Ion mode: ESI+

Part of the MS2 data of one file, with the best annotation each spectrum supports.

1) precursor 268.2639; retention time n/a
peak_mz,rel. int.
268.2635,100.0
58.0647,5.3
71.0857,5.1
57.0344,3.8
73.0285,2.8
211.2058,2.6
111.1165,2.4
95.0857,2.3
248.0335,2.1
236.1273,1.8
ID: The ion is C17H34NO+. Confidence 0.92.
Fragment ions: 57.0344: C3H5O+; 58.0647: C3H8N+; 71.0857: C5H11+ (C12H23NO lost); 95.0857: C7H11+ (C10H23NO lost); 111.1165: C8H15+ (C9H19NO lost); 211.2058: C14H27O+ (C3H7N lost); 268.2635: precursor

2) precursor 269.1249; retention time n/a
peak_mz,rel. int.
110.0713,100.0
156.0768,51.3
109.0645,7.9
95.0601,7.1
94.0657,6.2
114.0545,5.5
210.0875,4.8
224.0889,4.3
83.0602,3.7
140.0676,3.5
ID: Neutral formula C11H16N4O4 ([M+H]+); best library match N-Acetyl-L-carnosine, SMILES CC(=O)NCCC(=O)NC(Cc1cnc[nH]1)C(=O)O. No standard was run, so an isomer is possible.
Fragment ions: 83.0602: C4H7N2+ (C7H10N2O4 lost); 95.0601: C5H7N2+ (C6H10N2O4 lost); 110.0713: C5H8N3+ histidine immonium; 114.0545: C5H8NO2+ (C6H9N3O2 lost); 156.0768: C6H10N3O2+ (C5H7NO2 lost); 210.0875: C9H12N3O3+ (C2H5NO lost)

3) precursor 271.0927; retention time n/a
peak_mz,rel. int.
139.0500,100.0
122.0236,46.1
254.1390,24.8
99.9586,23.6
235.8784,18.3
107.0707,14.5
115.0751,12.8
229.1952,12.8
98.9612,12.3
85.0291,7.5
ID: The ion is C11H15N2O6+. Confidence 0.98.
Fragment ions: 85.0291: C4H5O2+ (C7H10N2O4 lost); 107.0707: C4H11O3+ (C7H4N2O3 lost); 115.0751: C6H11O2+ (C5H4N2O4 lost); 122.0236: C6H4NO2+ (C5H11NO4 lost); 139.0500: C6H7N2O2+ (C5H8O4 lost)
Ranked candidates for C11H14N2O6 [M+H]+: 1 Beta-ribofuranosylpyridin-4-one 3-carboxamide, NC(=O)c1cn(C2OC(CO)C(O)C2O)ccc1=O 17%; Clitidine, N=c1ccn(C2OC(CO)C(O)C2O)cc1C(=O)O 5%; not listed 78%

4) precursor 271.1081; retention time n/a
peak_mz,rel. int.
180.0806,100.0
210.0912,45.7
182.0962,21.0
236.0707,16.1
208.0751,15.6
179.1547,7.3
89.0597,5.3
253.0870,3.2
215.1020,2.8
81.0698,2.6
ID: [M+H]+ of 10,11-Dihydro-10,11-dihydroxycarbamazepine (C15H14N2O3); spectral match. NC(=O)N1c2ccccc2C(O)C(O)c2ccccc21.
Fragment ions: 180.0806: C13H10N+ (C2H5NO3 lost); 182.0962: C13H12N+ (C2H3NO3 lost); 208.0751: C14H10NO+ (CH5NO2 lost); 210.0912: C14H12NO+ (CH3NO2 lost); 236.0707: C15H10NO2+ (H2O + NH3 lost)

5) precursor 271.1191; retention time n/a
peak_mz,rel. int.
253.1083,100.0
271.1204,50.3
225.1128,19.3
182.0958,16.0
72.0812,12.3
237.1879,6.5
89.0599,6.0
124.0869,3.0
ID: Tentative composition C14H15N4O2+. Confidence 0.68.
Fragment ions: 72.0812: C4H10N+ (C10H5N3O2 lost); 182.0958: C13H12N+ (CH3N3O2 lost); 225.1128: C13H13N4+ (CH2O2 lost); 253.1083: C14H13N4O+ (H2O lost); 271.1204: precursor
Ranked candidates for C14H14N4O2 [M+H]+: CCc1cc(-c2n[nH]cc2-c2c[nH]cn2)c(O)cc1O 20%; O=C(NO)c1cnc(NC2(c3ccccc3)CC2)nc1 5%; not listed 75%

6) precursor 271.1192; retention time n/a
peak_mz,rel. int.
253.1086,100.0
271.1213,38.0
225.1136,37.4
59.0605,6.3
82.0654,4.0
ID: C14H15N4O2+; most likely C14H14N4O2 as [M+H]+. No structure assigned. Confidence 0.90.
Fragment ions: 59.0605: C2H7N2+; 82.0654: C5H8N+ (C9H7N3O2 lost); 225.1136: C13H13N4+ (CH2O2 lost); 253.1086: C14H13N4O+ (H2O lost); 271.1213: precursor
Ranked candidates for C14H14N4O2 [M+H]+: O=C(NO)c1cnc(NC2(c3ccccc3)CC2)nc1 26%; CCc1cc(-c2n[nH]cc2-c2c[nH]cn2)c(O)cc1O 10%; not listed 64%

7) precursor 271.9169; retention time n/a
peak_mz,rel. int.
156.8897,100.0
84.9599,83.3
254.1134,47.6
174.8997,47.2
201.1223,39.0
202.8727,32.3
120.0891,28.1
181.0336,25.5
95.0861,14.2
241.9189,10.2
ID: No confident match or formula.

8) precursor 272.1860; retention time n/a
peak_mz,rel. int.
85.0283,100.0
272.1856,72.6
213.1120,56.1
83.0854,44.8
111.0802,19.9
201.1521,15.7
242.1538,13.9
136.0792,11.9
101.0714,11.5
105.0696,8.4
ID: [M+H]+ of CAR 7:1, C14H25NO4 (rule-based lipid annotation).
Fragment ions: 83.0854: C6H11+ (C8H15NO4 lost); 85.0283: C4H5O2+ (C10H21NO2 lost); 105.0696: C8H9+ (C6H17NO4 lost); 111.0802: C7H11O+ (C7H15NO3 lost); 201.1521: C14H19N+•; 213.1120: C11H17O4+ (C3H9N lost); 272.1856: precursor

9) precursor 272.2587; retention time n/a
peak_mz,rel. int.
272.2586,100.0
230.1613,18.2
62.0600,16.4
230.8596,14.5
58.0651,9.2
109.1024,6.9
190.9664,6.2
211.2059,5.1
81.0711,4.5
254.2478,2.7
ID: N-acylethanolamine; NAE 14:0; C16H33NO2; [M+H]+.
Fragment ions: 58.0651: C3H8N+; 62.0600: C2H8NO+; 211.2059: C14H27O+ (C2H7NO lost); 254.2478: C16H32NO+ (H2O lost); 272.2586: precursor

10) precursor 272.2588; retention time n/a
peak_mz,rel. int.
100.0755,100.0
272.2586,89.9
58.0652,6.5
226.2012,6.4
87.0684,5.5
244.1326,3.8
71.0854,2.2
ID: C16H34NO2+; most likely C16H33NO2 as [M+H]+. No structure assigned. Confidence 0.93.
Fragment ions: 58.0652: C3H8N+; 100.0755: C5H10NO+ (C11H24O lost); 272.2586: precursor
Ranked candidates for C16H33NO2 [M+H]+: 4-dodecyl-4-oxidomorpholin-4-ium, CCCCCCCCCCCC[N+]1([O-])CCOCC1 23%; not listed 77%

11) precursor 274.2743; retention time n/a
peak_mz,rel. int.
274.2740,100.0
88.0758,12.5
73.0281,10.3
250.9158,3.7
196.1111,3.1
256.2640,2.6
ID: The ion is C16H36NO2+. Confidence 1.00.
Fragment ions: 73.0281: C3H5O2+; 88.0758: C4H10NO+ (C12H26O lost); 256.2640: C16H34NO+ (H2O lost); 274.2740: precursor
Ranked candidates: Palmitic acid, CCCCCCCCCCCCCCCC(=O)O as [M+NH4]+ 30%; Lauryldiethanolamine, CCCCCCCCCCCCN(CCO)CCO as [M+H]+ 10%; Methyl pentadecanoate, CCCCCCCCCCCCCCC(=O)OC as [M+NH4]+ 7%; not listed 53%

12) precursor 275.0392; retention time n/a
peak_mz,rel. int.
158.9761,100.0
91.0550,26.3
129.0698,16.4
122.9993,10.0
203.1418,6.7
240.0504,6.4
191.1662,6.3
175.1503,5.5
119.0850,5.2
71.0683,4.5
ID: The ion is C16H13Cl2+. Confidence 0.99.
Fragment ions: 91.0550: C7H7+ (C9H6Cl2 lost); 119.0850: C9H11+ (C7H2Cl2 lost); 122.9993: C7H4Cl+ (C9H9Cl lost); 129.0698: C10H9+ (C6H4Cl2 lost); 158.9761: C7H5Cl2+ (C9H8 lost)
Ranked candidates for C16H14Cl2O [M+H-H2O]+: 4-(3,4-dichlorophenyl)-1,2,3,4-tetrahydronaphthalen-1-ol, OC1CCC(c2ccc(Cl)c(Cl)c2)c2ccccc21 16%; not listed 84%
